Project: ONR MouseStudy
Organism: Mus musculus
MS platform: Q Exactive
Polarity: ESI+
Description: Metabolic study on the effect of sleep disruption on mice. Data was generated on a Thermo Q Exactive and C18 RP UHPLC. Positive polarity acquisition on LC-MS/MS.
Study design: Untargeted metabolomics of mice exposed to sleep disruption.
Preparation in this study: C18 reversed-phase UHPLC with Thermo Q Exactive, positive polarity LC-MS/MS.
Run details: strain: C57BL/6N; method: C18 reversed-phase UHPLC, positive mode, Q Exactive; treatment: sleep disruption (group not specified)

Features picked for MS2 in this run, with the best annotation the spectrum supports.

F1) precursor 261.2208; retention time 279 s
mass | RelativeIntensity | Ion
55.055 | 4 | C4H7+
57.070 | 5 | C4H9+
67.055 | 16 | C5H7+
69.070 | 7 | C5H9+
79.054 | 10 | C6H7+
81.070 | 23 | C6H9+
83.086 | 6 | C6H11+
91.054 | 8 | C7H7+
93.070 | 21 | C7H9+
95.086 | 22 | C7H11+
105.070 | 9 | C8H9+
107.085 | 19 | C8H11+
109.101 | 11 | C8H13+
111.080 | 4 | C7H11O+
117.070 | 2 | C9H9+
119.086 | 9 | C9H11+
121.101 | 40 | 
122.104 | 4 | 
123.116 | 7 | C9H15+
131.085 | 10 | C10H11+
133.101 | 18 | C10H13+
135.117 | 29 | C10H15+
145.101 | 12 | C11H13+
147.117 | 19 | C11H15+
149.133 | 15 | C11H17+
159.117 | 11 | C12H15+
161.132 | 21 | C12H17+
163.148 | 6 | C12H19+ (C6H10O lost)
173.132 | 10 | C13H17+ (C5H12O lost)
175.148 | 6 | C13H19+ (C5H10O lost)
187.148 | 5 | C14H19+ (C4H10O lost)
201.163 | 5 | C15H21+ (C3H8O lost)
243.211 | 30 | C18H27+ (H2O lost)
244.119 | 4 | 
244.213 | 9 | 
261.221 | 100 | precursor
Annotation: The ion is C18H29O+. (p = 1.00)

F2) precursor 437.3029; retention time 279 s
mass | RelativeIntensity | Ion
81.070 | 53 | C6H9+
93.070 | 30 | C7H9+
95.085 | 78 | C7H11+
105.070 | 42 | C8H9+
107.085 | 54 | C8H11+
109.101 | 39 | C8H13+
119.085 | 61 | C9H11+
121.101 | 48 | 
123.080 | 17 | 
131.085 | 42 | C10H11+
133.101 | 57 | C10H13+
135.117 | 29 | C10H15+
145.101 | 88 | C11H13+
147.117 | 45 | C11H15+
149.132 | 39 | C11H17+
157.101 | 30 | C12H13+
159.117 | 82 | C12H15+
161.133 | 42 | C12H17+
163.148 | 30 | C12H19+
171.117 | 49 | C13H15+
173.132 | 100 | C13H17+
175.148 | 67 | C13H19+
183.117 | 24 | C14H15+
185.132 | 40 | C14H17+
187.148 | 98 | C14H19+
188.152 | 17 | 
189.164 | 37 | C14H21+
199.148 | 51 | C15H19+
201.164 | 66 | C15H21+
203.143 | 21 | 
203.179 | 16 | 
213.164 | 21 | 
231.138 | 25 | 
241.194 | 17 | 
419.295 | 33 | C29H39O2+ (H2O lost)
437.305 | 74 | precursor
Annotation: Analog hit: enoxolone | CC1(C(=O)O)CCC2(C)CCC3(C)C(=CC(=O)C4C5(C)CCC(O)C(C)(C)C5CCC43C)C2C1 | [M+H-H2O]+ | delta -16.0313 | -CH4. Ion formula C29H41O3+. The link is tentative.

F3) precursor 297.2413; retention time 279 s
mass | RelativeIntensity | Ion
55.055 | 10 | C4H7+
67.055 | 51 | C5H7+
69.070 | 24 | C5H9+
71.049 | 14 | C4H7O+
79.054 | 12 | C6H7+
81.070 | 93 | C6H9+
83.086 | 18 | C6H11+
85.065 | 14 | C5H9O+
91.054 | 7 | C7H7+
93.070 | 21 | C7H9+
95.085 | 100 | C7H11+
96.089 | 7 | 
97.065 | 8 | C6H9O+
97.101 | 14 | C7H13+
105.070 | 8 | C8H9+
107.085 | 20 | C8H11+
109.101 | 60 | C8H13+
119.085 | 10 | C9H11+
121.101 | 32 | 
123.117 | 32 | C9H15+
131.085 | 8 | C10H11+
133.101 | 13 | C10H13+
135.117 | 24 | C10H15+
137.132 | 13 | C10H17+
145.101 | 8 | C11H13+
147.117 | 16 | C11H15+
149.132 | 11 | C11H17+
159.117 | 7 | C12H15+
161.132 | 18 | C12H17+
173.132 | 8 | 
243.211 | 14 | C18H27+ (3 H2O lost)
261.221 | 35 | C18H29O+ (2 H2O lost)
262.224 | 8 | 
279.231 | 87 | C18H31O2+ (H2O lost)
280.235 | 21 | 
297.242 | 21 | precursor
Annotation: The ion is C18H33O3+. (p = 1.00)

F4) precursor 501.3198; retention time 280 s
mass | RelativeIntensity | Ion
55.055 | 22 | C4H7+
81.070 | 13 | C6H9+
95.085 | 25 | C7H11+
105.070 | 14 | C8H9+
107.086 | 23 | C8H11+
109.101 | 37 | C8H13+
119.085 | 30 | C9H11+
121.101 | 21 | 
133.101 | 21 | C10H13+
135.117 | 27 | C10H15+
145.101 | 28 | C11H13+
147.117 | 27 | C11H15+
149.096 | 100 | C10H13O+
157.101 | 15 | C12H13+
159.117 | 40 | C12H15+
161.132 | 27 | C12H17+
171.117 | 16 | C13H15+
173.132 | 36 | C13H17+
175.148 | 74 | C13H19+
183.117 | 16 | C14H15+
185.132 | 48 | C14H17+
187.148 | 39 | C14H19+
199.148 | 36 | C15H19+
201.164 | 18 | C15H21+
203.143 | 17 | C14H19O+
217.159 | 26 | C15H21O+
221.154 | 25 | C14H21O2+
231.138 | 19 | C15H19O2+
233.153 | 31 | C15H21O2+
245.154 | 18 | C16H21O2+
419.294 | 22 | C29H39O2+ (CH6O4 lost)
437.305 | 35 | C29H41O3+ (CH2O2 + H2O lost)
455.315 | 50 | C29H43O4+ (CH2O2 lost)
456.318 | 17 | 
465.300 | 14 | C30H41O4+ (2 H2O lost)
483.310 | 30 | C30H43O5+ (H2O lost)
Annotation: The ion is C30H45O6+. Class: Prenol lipids. (p = 1.00)

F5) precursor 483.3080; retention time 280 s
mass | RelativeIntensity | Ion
81.070 | 28 | C6H9+
93.070 | 21 | C7H9+
95.085 | 57 | C7H11+
107.085 | 31 | C8H11+
109.101 | 34 | C8H13+
119.086 | 42 | C9H11+
121.101 | 37 | 
133.101 | 30 | C10H13+
135.117 | 20 | C10H15+
145.101 | 29 | C11H13+
147.117 | 33 | C11H15+
149.096 | 19 | C10H13O+
157.101 | 28 | C12H13+
159.117 | 100 | C12H15+
161.133 | 57 | C12H17+
171.117 | 30 | C13H15+
173.132 | 39 | C13H17+
175.148 | 44 | C13H19+
183.117 | 17 | C14H15+
185.132 | 53 | C14H17+
187.148 | 39 | C14H19+
189.127 | 21 | C13H17O+
189.164 | 20 | C14H21+
199.148 | 23 | C15H19+
201.164 | 16 | C15H21+
203.143 | 39 | C14H19O+
217.159 | 21 | C15H21O+
221.153 | 18 | C14H21O2+
231.138 | 30 | C15H19O2+
233.154 | 22 | C15H21O2+
289.154 | 28 | 
301.154 | 32 | 
419.295 | 22 | C29H39O2+ (CH2O2 + H2O lost)
437.306 | 27 | C29H41O3+ (CH2O2 lost)
465.300 | 20 | C30H41O4+ (H2O lost)
483.305 | 25 | 
Annotation: The ion is C30H43O5+. (p = 0.99)

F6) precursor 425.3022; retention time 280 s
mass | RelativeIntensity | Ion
81.070 | 32 | C6H9+
93.070 | 13 | C7H9+
95.086 | 41 | C7H11+
105.070 | 17 | C8H9+
107.086 | 30 | C8H11+
109.101 | 17 | C8H13+
119.086 | 25 | C9H11+
121.101 | 23 | 
123.116 | 8 | C9H15+
133.101 | 25 | C10H13+
135.117 | 22 | C10H15+
145.101 | 13 | C11H13+
147.117 | 21 | C11H15+
149.133 | 26 | C11H17+
151.076 | 8 | 
157.101 | 9 | C12H13+
159.117 | 23 | C12H15+
161.133 | 59 | C12H17+
162.136 | 7 | 
163.148 | 81 | C12H19+
164.151 | 9 | 
171.117 | 14 | C13H15+
173.133 | 32 | C13H17+
175.148 | 100 | C13H19+
176.152 | 14 | 
177.164 | 24 | C13H21+
185.132 | 16 | C14H17+
187.148 | 20 | C14H19+
189.128 | 9 | 
189.164 | 67 | C14H21+
190.167 | 11 | 
203.143 | 20 | 
230.157 | 9 | 
231.138 | 17 | 
407.291 | 13 | 
425.305 | 16 | precursor
Annotation: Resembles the [M+H]+ spectrum of 3-Hydroxy-11-ursen-28,13-olide (CC1CCC23CCC4(C)C5(C)CCC6C(C)(C)C(O)CCC6(C)C5C=CC4(OC2=O)C3C1C, m/z 455.3520); the precursor differs by -C2H6. Formula C28H40O3, [M+H]+. The link is tentative.

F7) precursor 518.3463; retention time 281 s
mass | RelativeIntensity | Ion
95.085 | 52 | C7H11+
107.086 | 39 | C8H11+
109.101 | 43 | C8H13+
119.085 | 37 | C9H11+
121.101 | 28 | 
133.101 | 26 | C10H13+
135.117 | 35 | C10H15+
145.101 | 30 | C11H13+
147.117 | 35 | C11H15+
149.096 | 84 | C10H13O+
159.117 | 34 | C12H15+
161.133 | 34 | C12H17+
173.133 | 42 | C13H17+
175.148 | 86 | C13H19+
185.133 | 32 | C14H17+
187.148 | 54 | C14H19+
199.148 | 33 | C15H19+
201.164 | 24 | C15H21+
217.159 | 29 | C15H21O+
221.153 | 37 | C14H21O2+
233.154 | 50 | C15H21O2+
245.153 | 28 | C16H21O2+
413.237 | 54 | 
419.296 | 34 | C29H39O2+ (CH9NO4 lost)
431.246 | 63 | 
437.307 | 67 | C29H41O3+ (CH7NO3 lost)
438.308 | 27 | 
449.256 | 86 | 
455.315 | 100 | C29H43O4+ (CH5NO2 lost)
456.319 | 34 | 
465.299 | 31 | C30H41O4+ (2 H2O + NH3 lost)
467.268 | 44 | 
483.312 | 55 | C30H43O5+ (H2O + NH3 lost)
495.261 | 42 | 
501.320 | 78 | C30H45O6+ (NH3 lost)
502.323 | 25 | 
Annotation: Ion C30H48NO6+, likely [M+NH4]+ of C30H44O6; structure open. (p = 0.98)

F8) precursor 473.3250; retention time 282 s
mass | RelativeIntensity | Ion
81.070 | 40 | C6H9+
93.070 | 25 | C7H9+
95.086 | 70 | C7H11+
105.070 | 33 | C8H9+
107.085 | 48 | C8H11+
109.101 | 37 | C8H13+
119.086 | 57 | C9H11+
121.101 | 45 | 
131.086 | 25 | C10H11+
133.101 | 47 | C10H13+
135.117 | 36 | C10H15+
145.101 | 57 | C11H13+
147.117 | 49 | C11H15+
149.096 | 26 | C10H13O+
149.132 | 50 | C11H17+
157.101 | 21 | C12H13+
159.117 | 61 | C12H15+
161.133 | 62 | C12H17+
163.148 | 44 | C12H19+
171.117 | 43 | C13H15+
173.132 | 79 | C13H17+
175.148 | 100 | C13H19+
185.132 | 40 | C14H17+
187.148 | 91 | C14H19+
189.164 | 39 | C14H21+
191.143 | 21 | C13H19O+
193.159 | 38 | C13H21O+
199.148 | 42 | C15H19+
201.164 | 48 | C15H21+
203.143 | 28 | C14H19O+
205.159 | 19 | C14H21O+
217.158 | 21 | C15H21O+
233.154 | 23 | C15H21O2+
245.153 | 22 | C16H21O2+
419.295 | 23 | C29H39O2+ (3 H2O lost)
437.304 | 40 | C29H41O3+ (2 H2O lost)
Annotation: Ion C29H45O5+, likely [M+H]+ of C29H44O5; structure open. (p = 0.92)

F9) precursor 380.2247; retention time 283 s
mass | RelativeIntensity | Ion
69.070 | 14 | C5H9+
75.027 | 70 | C3H7S+
81.070 | 14 | C6H9+
92.053 | 28 | C3H10NS+
93.070 | 8 | C7H9+
95.086 | 13 | C7H11+
105.070 | 6 | C8H9+
107.086 | 9 | C8H11+
109.101 | 9 | C8H13+
111.117 | 11 | C8H15+
119.085 | 5 | C9H11+
121.101 | 9 | 
123.081 | 5 | C8H11O+
123.117 | 12 | C9H15+
133.101 | 7 | C10H13+
135.080 | 5 | C9H11O+
139.111 | 16 | C9H15O+
147.117 | 7 | C11H15+
151.075 | 100 | C9H11O2+
151.111 | 9 | C10H15O+
152.079 | 10 | 
163.075 | 6 | C10H11O2+
177.091 | 9 | C11H13O2+
182.154 | 6 | C11H20NO+
187.112 | 6 | C13H15O+
191.106 | 42 | C12H15O2+
192.110 | 6 | 
194.154 | 10 | C12H20NO+
203.107 | 6 | C13H15O2+
230.157 | 81 | C12H24NOS+
231.160 | 11 | 
242.158 | 13 | C13H24NOS+
263.128 | 10 | 
271.170 | 10 | C18H23O2+
317.210 | 6 | C20H29O3+ (CH5NS lost)
361.201 | 7 | 
Annotation: Ion C21H34NO3S+, likely [M+H]+ of C21H33NO3S; structure open. Class: Benzopyrans. (p = 0.98).
Ranked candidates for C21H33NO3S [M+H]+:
CSCCNC(=O)C(C)CCCC1(C)CCc2cc(O)c(C)c(C)c2O1 (in silico), p=21%
not listed, p=79%

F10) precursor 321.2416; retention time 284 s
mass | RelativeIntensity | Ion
67.055 | 26 | C5H7+
69.070 | 22 | C5H9+
71.049 | 47 | C4H7O+
81.070 | 58 | C6H9+
93.070 | 44 | C7H9+
95.049 | 65 | C6H7O+
95.086 | 55 | C7H11+
105.070 | 26 | C8H9+
107.086 | 91 | C8H11+
109.101 | 82 | C8H13+
119.085 | 44 | C9H11+
121.101 | 41 | 
123.117 | 27 | C9H15+
125.096 | 14 | C8H13O+
127.112 | 23 | C8H15O+
133.101 | 34 | C10H13+
135.117 | 100 | C10H15+
136.121 | 15 | 
143.107 | 18 | C8H15O2+
145.101 | 23 | C11H13+
147.117 | 23 | C11H15+
149.132 | 14 | C11H17+
153.127 | 43 | C10H17O+
159.117 | 22 | C12H15+
161.133 | 26 | C12H17+
163.112 | 18 | C11H15O+
173.133 | 17 | C13H17+
175.148 | 55 | C13H19+
189.164 | 27 | C14H21+
193.159 | 41 | C13H21O+
199.148 | 35 | 
203.180 | 13 | C15H23+
217.159 | 14 | C15H21O+
285.221 | 21 | C20H29O+ (2 H2O lost)
303.231 | 81 | C20H31O2+ (H2O lost)
304.234 | 24 | 
Annotation: Ion C20H33O3+, likely [M+H]+ of C20H32O3; structure open. (p = 0.77)

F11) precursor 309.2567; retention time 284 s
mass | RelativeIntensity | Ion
67.055 | 3 | C5H7+
69.070 | 2 | C5H9+
81.070 | 6 | C6H9+
83.086 | 3 | C6H11+
93.070 | 5 | C7H9+
95.086 | 8 | C7H11+
105.070 | 5 | C8H9+
107.086 | 7 | C8H11+
109.101 | 5 | C8H13+
113.059 | 3 | 
119.086 | 4 | C9H11+
121.101 | 5 | 
131.085 | 2 | C10H11+
133.101 | 3 | C10H13+
135.117 | 3 | C10H15+
145.101 | 48 | C11H13+
146.104 | 5 | 
147.117 | 8 | C11H15+
149.132 | 19 | C11H17+
150.136 | 2 | 
159.117 | 6 | C12H15+
161.133 | 7 | C12H17+
163.148 | 2 | C12H19+
173.133 | 2 | C13H17+
187.148 | 2 | C14H19+
199.148 | 9 | C15H19+
201.164 | 11 | C15H21+
213.164 | 8 | C16H21+ (C7H12 lost)
215.179 | 9 | C16H23+ (C7H10 lost)
227.179 | 7 | C17H23+ (C6H10 lost)
309.257 | 100 | precursor
Annotation: The ion is C23H33+. Possibly formed in the source. (p = 0.93)

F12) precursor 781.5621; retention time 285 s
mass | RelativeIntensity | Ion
95.086 | 6 | C7H11+
107.086 | 5 | C8H11+
109.101 | 5 | C8H13+
145.101 | 28 | C11H13+
149.132 | 9 | C11H17+
199.148 | 5 | C15H19+
201.165 | 5 | C15H21+
215.180 | 8 | C16H23+
227.179 | 5 | C17H23+
245.154 | 6 | C16H21O2+
309.257 | 100 | C23H33+
310.261 | 22 | 
319.241 | 6 | C24H31+
337.252 | 28 | C24H33O+
338.257 | 5 | 
355.263 | 80 | C24H35O2+
356.267 | 17 | 
373.274 | 91 | C24H37O3+
374.277 | 23 | 
391.244 | 37 | C30H31+
391.286 | 26 | C24H39O4+
392.244 | 8 | 
392.288 | 5 | 
Annotation: The ion is C48H77O8+. Class: Steroids and steroid derivatives. (p = 1.00)

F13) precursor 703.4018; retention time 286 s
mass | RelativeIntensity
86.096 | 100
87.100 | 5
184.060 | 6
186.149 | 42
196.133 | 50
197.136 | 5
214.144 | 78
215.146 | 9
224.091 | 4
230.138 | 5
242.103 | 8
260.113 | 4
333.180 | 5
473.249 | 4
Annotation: Unknown.

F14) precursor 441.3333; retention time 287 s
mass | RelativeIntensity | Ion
67.055 | 13 | C5H7+
69.070 | 16 | C5H9+
81.070 | 39 | C6H9+
93.070 | 21 | C7H9+
95.086 | 67 | C7H11+
105.070 | 21 | C8H9+
107.085 | 34 | C8H11+
109.101 | 46 | C8H13+
119.085 | 27 | C9H11+
121.101 | 36 | 
123.117 | 58 | C9H15+
133.101 | 33 | C10H13+
135.080 | 13 | C9H11O+
135.117 | 21 | C10H15+
145.101 | 25 | C11H13+
147.117 | 28 | C11H15+
149.096 | 100 | C10H13O+
149.132 | 17 | C11H17+
150.099 | 12 | 
159.117 | 23 | C12H15+
161.133 | 24 | C12H17+
163.147 | 16 | C12H19+
173.133 | 22 | C13H17+
175.112 | 19 | C12H15O+
175.148 | 24 | C13H19+
187.149 | 22 | C14H19+
189.127 | 71 | C13H17O+
189.163 | 18 | C14H21+
190.130 | 13 | 
201.164 | 16 | C15H21+
203.143 | 21 | C14H19O+
203.179 | 12 | C15H23+
205.159 | 13 | C14H21O+
215.180 | 11 | C16H23+
303.230 | 17 | C20H31O2+
423.328 | 19 | C29H43O2+ (H2O lost)
Annotation: The ion is C29H45O3+. Class: Prenol lipids. (p = 0.93)

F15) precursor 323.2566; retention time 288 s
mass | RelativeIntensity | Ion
57.070 | 22 | C4H9+
62.061 | 26 | 
67.055 | 17 | C5H7+
69.070 | 41 | C5H9+
79.054 | 8 | C6H7+
81.070 | 52 | C6H9+
83.086 | 31 | C6H11+
93.070 | 28 | C7H9+
95.049 | 20 | C6H7O+
95.085 | 76 | C7H11+
105.070 | 15 | C8H9+
107.086 | 36 | C8H11+
109.065 | 8 | C7H9O+
109.101 | 49 | C8H13+
111.080 | 9 | C7H11O+
119.085 | 19 | C9H11+
121.101 | 40 | 
123.117 | 20 | C9H15+
133.101 | 16 | C10H13+
135.117 | 21 | C10H15+
137.096 | 54 | C9H13O+
137.132 | 8 | C10H17+
147.117 | 8 | C11H15+
149.133 | 37 | C11H17+
161.096 | 8 | C11H13O+
161.132 | 15 | C12H17+
165.091 | 46 | C10H13O2+
166.095 | 16 | 
175.112 | 15 | C12H15O+
175.148 | 8 | C13H19+
193.122 | 23 | C12H17O2+
209.190 | 8 | C14H25O+
263.148 | 15 | 
269.224 | 13 | 
305.245 | 50 | C20H33O2+ (H2O lost)
323.257 | 100 | precursor
Annotation: The ion is C20H35O3+. (p = 1.00)

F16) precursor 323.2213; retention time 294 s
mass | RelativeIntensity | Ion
95.085 | 6 | C7H11+
123.044 | 100 | C7H7O2+
124.047 | 7 | 
149.060 | 4 | C9H9O2+
163.075 | 6 | C10H11O2+
277.216 | 4 | C18H29O2+ (CH2O2 lost)
305.211 | 50 | C19H29O3+ (H2O lost)
306.214 | 12 | 
Annotation: Ion C19H31O4+, likely [M+H]+ of C19H30O4; structure open. (p = 0.98).
Ranked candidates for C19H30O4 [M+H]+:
O=C(O)CCCCCCCCCCCCc1cc(O)cc(O)c1 (in silico), p=17%
not listed, p=83%

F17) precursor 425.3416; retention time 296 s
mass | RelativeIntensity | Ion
81.070 | 45 | C6H9+
93.070 | 33 | C7H9+
95.086 | 100 | C7H11+
97.065 | 19 | C6H9O+
105.070 | 34 | C8H9+
107.085 | 56 | C8H11+
109.101 | 65 | C8H13+
119.086 | 49 | C9H11+
121.101 | 73 | 
123.117 | 25 | C9H15+
133.101 | 63 | C10H13+
135.117 | 42 | C10H15+
145.101 | 33 | C11H13+
147.117 | 51 | C11H15+
149.096 | 39 | C10H13O+
149.132 | 58 | C11H17+
151.075 | 33 | C9H11O2+
159.117 | 57 | C12H15+
161.133 | 51 | C12H17+
163.148 | 24 | C12H19+
173.132 | 41 | C13H17+
175.112 | 19 | C12H15O+
175.148 | 48 | C13H19+
177.164 | 71 | C13H21+
187.148 | 32 | C14H19+
189.128 | 24 | C13H17O+
189.164 | 73 | C14H21+
191.107 | 31 | C12H15O2+
201.164 | 28 | C15H21+
203.180 | 35 | C15H23+
217.159 | 19 | C15H21O+
231.174 | 19 | C16H23O+
249.185 | 27 | C16H25O2+
367.299 | 31 | C26H39O+ (C3H6O lost)
407.331 | 29 | C29H43O+ (H2O lost)
425.342 | 52 | precursor
Annotation: The ion is C29H45O2+. (p = 1.00)

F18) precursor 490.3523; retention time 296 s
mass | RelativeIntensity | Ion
81.070 | 19 | C6H9+
93.070 | 10 | C7H9+
95.086 | 32 | C7H11+
107.086 | 21 | C8H11+
109.101 | 23 | C8H13+
111.080 | 11 | C7H11O+
119.085 | 14 | C9H11+
121.101 | 34 | 
133.101 | 15 | C10H13+
135.117 | 22 | C10H15+
145.101 | 14 | C11H13+
147.117 | 17 | C11H15+
149.096 | 10 | C10H13O+
149.133 | 32 | C11H17+
159.117 | 16 | C12H15+
161.133 | 19 | C12H17+
163.148 | 11 | C12H19+
165.091 | 14 | C10H13O2+
173.133 | 19 | C13H17+
175.148 | 22 | C13H19+
177.164 | 100 | C13H21+
178.167 | 13 | 
187.148 | 19 | C14H19+
189.164 | 31 | C14H21+
193.159 | 20 | C13H21O+
203.180 | 17 | C15H23+
233.153 | 14 | C15H21O2+
357.279 | 39 | C24H37O2+
381.316 | 12 | C27H41O+
391.299 | 17 | C28H39O+ (CH9NO4 lost)
409.310 | 57 | C28H41O2+ (CH7NO3 lost)
410.313 | 17 | 
427.321 | 31 | C28H43O3+ (CH5NO2 lost)
428.324 | 13 | 
455.316 | 23 | C29H43O4+ (H2O + NH3 lost)
473.328 | 18 | C29H45O5+ (NH3 lost)
Annotation: The ion is C29H48NO5+. (p = 1.00)
